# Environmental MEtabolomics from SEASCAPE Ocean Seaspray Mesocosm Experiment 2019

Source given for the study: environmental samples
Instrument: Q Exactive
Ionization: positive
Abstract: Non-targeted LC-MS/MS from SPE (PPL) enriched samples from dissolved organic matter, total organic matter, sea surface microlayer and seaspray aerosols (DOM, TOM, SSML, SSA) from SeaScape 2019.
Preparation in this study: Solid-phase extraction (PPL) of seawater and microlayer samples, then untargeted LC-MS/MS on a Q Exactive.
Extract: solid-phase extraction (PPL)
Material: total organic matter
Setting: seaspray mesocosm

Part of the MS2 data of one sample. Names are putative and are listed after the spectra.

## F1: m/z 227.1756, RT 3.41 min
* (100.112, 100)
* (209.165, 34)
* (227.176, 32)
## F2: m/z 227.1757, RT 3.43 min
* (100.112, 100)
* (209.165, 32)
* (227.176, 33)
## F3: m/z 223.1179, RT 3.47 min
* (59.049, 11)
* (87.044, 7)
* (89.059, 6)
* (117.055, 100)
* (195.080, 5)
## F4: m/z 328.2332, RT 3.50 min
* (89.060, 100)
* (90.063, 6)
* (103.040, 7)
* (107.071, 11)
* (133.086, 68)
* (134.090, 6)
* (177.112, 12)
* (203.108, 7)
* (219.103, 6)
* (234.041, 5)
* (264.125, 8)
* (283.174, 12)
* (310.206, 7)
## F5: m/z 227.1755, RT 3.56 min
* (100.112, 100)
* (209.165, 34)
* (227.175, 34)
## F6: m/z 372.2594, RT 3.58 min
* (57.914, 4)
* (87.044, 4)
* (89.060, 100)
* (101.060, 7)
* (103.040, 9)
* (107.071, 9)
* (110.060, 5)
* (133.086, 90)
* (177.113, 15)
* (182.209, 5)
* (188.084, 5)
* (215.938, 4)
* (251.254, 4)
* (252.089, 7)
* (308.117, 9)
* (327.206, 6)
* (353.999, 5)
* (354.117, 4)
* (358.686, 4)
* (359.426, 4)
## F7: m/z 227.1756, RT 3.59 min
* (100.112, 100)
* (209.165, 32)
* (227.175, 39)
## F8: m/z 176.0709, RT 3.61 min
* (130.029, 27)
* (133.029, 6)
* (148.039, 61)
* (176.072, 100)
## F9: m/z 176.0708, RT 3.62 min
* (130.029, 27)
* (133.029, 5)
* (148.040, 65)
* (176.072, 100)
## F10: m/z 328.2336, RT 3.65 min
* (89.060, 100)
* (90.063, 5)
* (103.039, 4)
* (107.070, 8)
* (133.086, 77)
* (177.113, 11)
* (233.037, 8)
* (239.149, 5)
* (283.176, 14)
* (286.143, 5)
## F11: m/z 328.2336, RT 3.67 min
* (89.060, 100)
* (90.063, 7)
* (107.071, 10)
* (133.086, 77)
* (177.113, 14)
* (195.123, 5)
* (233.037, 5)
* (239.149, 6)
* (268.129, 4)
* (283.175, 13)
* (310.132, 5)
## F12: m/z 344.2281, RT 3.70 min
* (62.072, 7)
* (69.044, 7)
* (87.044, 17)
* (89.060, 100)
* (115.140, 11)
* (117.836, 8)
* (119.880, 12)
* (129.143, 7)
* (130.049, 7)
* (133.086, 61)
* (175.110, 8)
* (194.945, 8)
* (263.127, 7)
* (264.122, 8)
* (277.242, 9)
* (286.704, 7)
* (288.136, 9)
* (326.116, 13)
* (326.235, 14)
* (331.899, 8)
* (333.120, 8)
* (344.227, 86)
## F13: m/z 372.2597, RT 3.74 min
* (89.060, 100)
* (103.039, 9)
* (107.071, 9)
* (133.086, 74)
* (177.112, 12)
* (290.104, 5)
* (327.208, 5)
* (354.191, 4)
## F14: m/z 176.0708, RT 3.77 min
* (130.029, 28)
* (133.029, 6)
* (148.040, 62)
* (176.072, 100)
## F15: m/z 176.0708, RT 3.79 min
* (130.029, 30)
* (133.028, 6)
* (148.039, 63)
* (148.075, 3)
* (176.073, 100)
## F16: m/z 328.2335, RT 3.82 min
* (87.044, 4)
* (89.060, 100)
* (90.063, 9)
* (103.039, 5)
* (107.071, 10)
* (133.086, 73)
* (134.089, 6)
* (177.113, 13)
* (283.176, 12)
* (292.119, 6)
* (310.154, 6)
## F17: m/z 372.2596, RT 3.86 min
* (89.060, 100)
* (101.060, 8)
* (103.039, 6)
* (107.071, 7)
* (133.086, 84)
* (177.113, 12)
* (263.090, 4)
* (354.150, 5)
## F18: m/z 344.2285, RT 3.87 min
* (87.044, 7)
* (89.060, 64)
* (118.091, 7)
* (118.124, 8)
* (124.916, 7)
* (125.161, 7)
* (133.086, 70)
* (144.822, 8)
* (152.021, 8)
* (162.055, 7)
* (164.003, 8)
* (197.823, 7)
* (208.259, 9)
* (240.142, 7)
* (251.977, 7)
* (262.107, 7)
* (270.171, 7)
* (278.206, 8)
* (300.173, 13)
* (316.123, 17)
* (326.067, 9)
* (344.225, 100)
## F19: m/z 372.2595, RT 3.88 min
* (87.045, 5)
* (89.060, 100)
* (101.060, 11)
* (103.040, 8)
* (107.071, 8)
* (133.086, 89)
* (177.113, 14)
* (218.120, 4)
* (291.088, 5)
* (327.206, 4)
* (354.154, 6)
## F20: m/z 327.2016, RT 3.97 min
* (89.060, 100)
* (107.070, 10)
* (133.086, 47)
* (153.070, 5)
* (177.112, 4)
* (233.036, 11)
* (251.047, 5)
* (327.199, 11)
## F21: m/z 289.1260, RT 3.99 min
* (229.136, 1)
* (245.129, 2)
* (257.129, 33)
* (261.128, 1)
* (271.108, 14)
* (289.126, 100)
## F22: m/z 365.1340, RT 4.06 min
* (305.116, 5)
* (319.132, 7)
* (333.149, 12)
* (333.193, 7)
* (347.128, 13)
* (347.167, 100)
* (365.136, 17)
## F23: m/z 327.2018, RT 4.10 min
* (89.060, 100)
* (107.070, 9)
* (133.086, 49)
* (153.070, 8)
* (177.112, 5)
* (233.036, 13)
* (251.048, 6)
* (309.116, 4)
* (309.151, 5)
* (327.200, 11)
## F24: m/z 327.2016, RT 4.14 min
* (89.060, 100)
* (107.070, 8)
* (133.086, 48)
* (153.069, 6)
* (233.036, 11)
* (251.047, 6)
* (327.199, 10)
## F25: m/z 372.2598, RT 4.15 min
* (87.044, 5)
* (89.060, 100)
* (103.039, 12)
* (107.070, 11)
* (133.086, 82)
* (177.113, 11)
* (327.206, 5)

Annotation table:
F1 (227.1756): The ion is C12H23N2O2+.
Peak assignments: 100.112 C6H14N+ (loss of C6H9NO2); 209.165 C12H21N2O+ (loss of H2O); 227.176 precursor
F2 (227.1757): The ion is C12H23N2O2+.
Peak assignments: 100.112 C6H14N+ (loss of C6H9NO2); 209.165 C12H21N2O+ (loss of H2O); 227.176 precursor
F3 (223.1179): C9H19O6+; most likely C9H18O6 as [M+H]+. No structure assigned.
Peak assignments: 59.049 C3H7O+ (loss of C6H12O5); 87.044 C4H7O2+ (loss of C5H12O4); 89.059 C4H9O2+ (loss of C5H10O4); 117.055 C5H9O3+ (loss of C4H10O3)
Candidates for C9H18O6 [M+H]+, with the chance of each: 18% 2-[2-(2-hydroxyethoxy)ethoxy]ethyl 2-methoxyacetate, COCC(=O)OCCOCCOCCO; 11% methyl 2-[2-[2-(2-hydroxyethoxy)ethoxy]ethoxy]acetate, COC(=O)COCCOCCOCCO; 71% something else
F4 (328.2332): C14H34NO7+; most likely C14H30O7 as [M+NH4]+. No structure assigned.
Peak assignments: 89.060 C4H9O2+; 103.040 C4H7O3+; 107.071 C4H11O3+; 133.086 C6H13O3+ (loss of C8H21NO4); 177.112 C8H17O4+ (loss of C6H17NO3)
Candidates for C14H30O7 [M+NH4]+, with the chance of each: 48% CCOCCOCCOCCOCCOCCOCCO; 3% CCC(O)COCCOCCOCCOCCOCCO; 49% something else
F5 (227.1755): The ion is C12H23N2O2+.
Peak assignments: 100.112 C6H14N+ (loss of C6H9NO2); 209.165 C12H21N2O+ (loss of H2O); 227.175 precursor
F6 (372.2594): C16H38NO8+; most likely C16H34O8 as [M+NH4]+. No structure assigned.
Peak assignments: 87.044 C4H7O2+; 89.060 C4H9O2+; 101.060 C5H9O2+; 103.040 C4H7O3+; 107.071 C4H11O3+; 133.086 C6H13O3+; 177.113 C8H17O4+ (loss of C8H21NO4)
Candidates for C16H34O8 [M+NH4]+, with the chance of each: 30% CCOCCOCCOCCOCCOCCOCCOCCO; 70% something else
F7 (227.1756): The ion is C12H23N2O2+.
Peak assignments: 100.112 C6H14N+ (loss of C6H9NO2); 209.165 C12H21N2O+ (loss of H2O); 227.175 precursor
F8 (176.0709): No confident match or formula.
F9 (176.0708): No confident match or formula.
F10 (328.2336): C14H34NO7+; most likely C14H30O7 as [M+NH4]+. No structure assigned. Class: Organooxygen compounds.
Peak assignments: 89.060 C4H9O2+; 103.039 C4H7O3+; 107.070 C4H11O3+; 133.086 C6H13O3+ (loss of C8H21NO4); 177.113 C8H17O4+ (loss of C6H17NO3); 239.149 C10H23O6+ (loss of C4H11NO)
Candidates for C14H30O7 [M+NH4]+, with the chance of each: 48% CCOCCOCCOCCOCCOCCOCCO; 3% CCC(O)COCCOCCOCCOCCOCCO; 49% something else
F11 (328.2336): C14H34NO7+; most likely C14H30O7 as [M+NH4]+. No structure assigned. Class: Organooxygen compounds.
Peak assignments: 89.060 C4H9O2+; 107.071 C4H11O3+; 133.086 C6H13O3+ (loss of C8H21NO4); 177.113 C8H17O4+ (loss of C6H17NO3); 195.123 C8H19O5+ (loss of C6H15NO2); 239.149 C10H23O6+ (loss of C4H11NO); 283.175 C12H27O7+ (loss of C2H7N)
Candidates for C14H30O7 [M+NH4]+, with the chance of each: 48% CCOCCOCCOCCOCCOCCOCCO; 3% CCC(O)COCCOCCOCCOCCOCCO; 49% something else
F12 (344.2281): Best structure, with high confidence: heptaethylene glycol, OCCOCCOCCOCCOCCOCCOCCO (C14H30O8, [M+NH4]+).
Peak assignments: 87.044 C4H7O2+; 89.060 C4H9O2+ from *CCOCCO; 133.086 C6H13O3+ from *CCOCCOCCO; 344.227 precursor
Candidates for C14H30O8 [M+NH4]+, with the chance of each: 93% heptaethylene glycol, OCCOCCOCCOCCOCCOCCOCCO; 7% something else
F13 (372.2597): C16H38NO8+; most likely C16H34O8 as [M+NH4]+. No structure assigned.
Peak assignments: 89.060 C4H9O2+; 103.039 C4H7O3+; 107.071 C4H11O3+; 133.086 C6H13O3+; 177.112 C8H17O4+ (loss of C8H21NO4)
Candidates for C16H34O8 [M+NH4]+, with the chance of each: 30% CCOCCOCCOCCOCCOCCOCCOCCO; 70% something else
F14 (176.0708): No confident match or formula.
F15 (176.0708): The ion is C10H10NO2+.
Peak assignments: 133.028 C8H5O2+ (loss of C2H5N); 148.039 C8H6NO2+ (loss of C2H4); 148.075 C9H10NO+ (loss of CO); 176.073 precursor
F16 (328.2335): C14H34NO7+; most likely C14H30O7 as [M+NH4]+. No structure assigned.
Peak assignments: 87.044 C4H7O2+; 89.060 C4H9O2+; 103.039 C4H7O3+; 107.071 C4H11O3+; 133.086 C6H13O3+ (loss of C8H21NO4); 177.113 C8H17O4+ (loss of C6H17NO3); 283.176 C12H27O7+ (loss of C2H7N)
Candidates for C14H30O7 [M+NH4]+, with the chance of each: 48% CCOCCOCCOCCOCCOCCOCCO; 3% CCC(O)COCCOCCOCCOCCOCCO; 49% something else
F17 (372.2596): C16H38NO8+; most likely C16H34O8 as [M+NH4]+. No structure assigned. Class: Organooxygen compounds.
Peak assignments: 89.060 C4H9O2+; 101.060 C5H9O2+; 103.039 C4H7O3+; 107.071 C4H11O3+; 133.086 C6H13O3+; 177.113 C8H17O4+ (loss of C8H21NO4)
Candidates for C16H34O8 [M+NH4]+, with the chance of each: 30% CCOCCOCCOCCOCCOCCOCCOCCO; 70% something else
F18 (344.2285): Best structure, with high confidence: heptaethylene glycol, OCCOCCOCCOCCOCCOCCOCCO (C14H30O8, [M+NH4]+).
Peak assignments: 87.044 C4H7O2+; 89.060 C4H9O2+ from *CCOCCO; 133.086 C6H13O3+ from *CCOCCOCCO; 344.225 precursor
Candidates for C14H30O8 [M+NH4]+, with the chance of each: 90% heptaethylene glycol, OCCOCCOCCOCCOCCOCCOCCO; 10% something else
F19 (372.2595): C16H38NO8+; most likely C16H34O8 as [M+NH4]+. No structure assigned. Class: Organooxygen compounds.
Peak assignments: 87.045 C4H7O2+; 89.060 C4H9O2+; 101.060 C5H9O2+; 103.040 C4H7O3+; 107.071 C4H11O3+; 133.086 C6H13O3+; 177.113 C8H17O4+ (loss of C8H21NO4)
Candidates for C16H34O8 [M+NH4]+, with the chance of each: 30% CCOCCOCCOCCOCCOCCOCCOCCO; 70% something else
F20 (327.2016): Best structure, with high confidence: heptaethylene glycol, OCCOCCOCCOCCOCCOCCOCCO (C14H30O8, [M+H]+).
Peak assignments: 89.060 C4H9O2+ from *CCOCCO; 107.070 C4H11O3+ from *OCCOCCO; 133.086 C6H13O3+ from *CCOCCOCCO; 153.070 C12H9+ (loss of C2H22O8); 177.112 C8H17O4+ from *CCOCCOCCOCCO; 327.199 precursor
Candidates for C14H30O8 [M+H]+, with the chance of each: 92% heptaethylene glycol, OCCOCCOCCOCCOCCOCCOCCO; 8% something else
F21 (289.1260): No annotation.
F22 (365.1340): Unknown.
F23 (327.2018): Best structure, with high confidence: heptaethylene glycol, OCCOCCOCCOCCOCCOCCOCCO (C14H30O8, [M+H]+).
Peak assignments: 89.060 C4H9O2+ from *CCOCCO; 107.070 C4H11O3+ from *OCCOCCO; 133.086 C6H13O3+ from *CCOCCOCCO; 153.070 C12H9+ (loss of C2H22O8); 177.112 C8H17O4+ from *CCOCCOCCOCCO; 327.200 precursor
Candidates for C14H30O8 [M+H]+, with the chance of each: 91% heptaethylene glycol, OCCOCCOCCOCCOCCOCCOCCO; 9% something else
F24 (327.2016): Best structure, with high confidence: heptaethylene glycol, OCCOCCOCCOCCOCCOCCOCCO (C14H30O8, [M+H]+). Class: Organooxygen compounds.
Peak assignments: 89.060 C4H9O2+ from *CCOCCO; 107.070 C4H11O3+ from *OCCOCCO; 133.086 C6H13O3+ from *CCOCCOCCO; 153.069 C12H9+ (loss of C2H22O8); 327.199 precursor
Candidates for C14H30O8 [M+H]+, with the chance of each: 91% heptaethylene glycol, OCCOCCOCCOCCOCCOCCOCCO; 9% something else
F25 (372.2598): C16H38NO8+; most likely C16H34O8 as [M+NH4]+. No structure assigned.
Peak assignments: 87.044 C4H7O2+; 89.060 C4H9O2+; 103.039 C4H7O3+; 107.070 C4H11O3+; 133.086 C6H13O3+; 177.113 C8H17O4+ (loss of C8H21NO4)
Candidates for C16H34O8 [M+NH4]+, with the chance of each: 12% CCOCCOCCOCCOCCOCCOCCOCCO; 88% something else
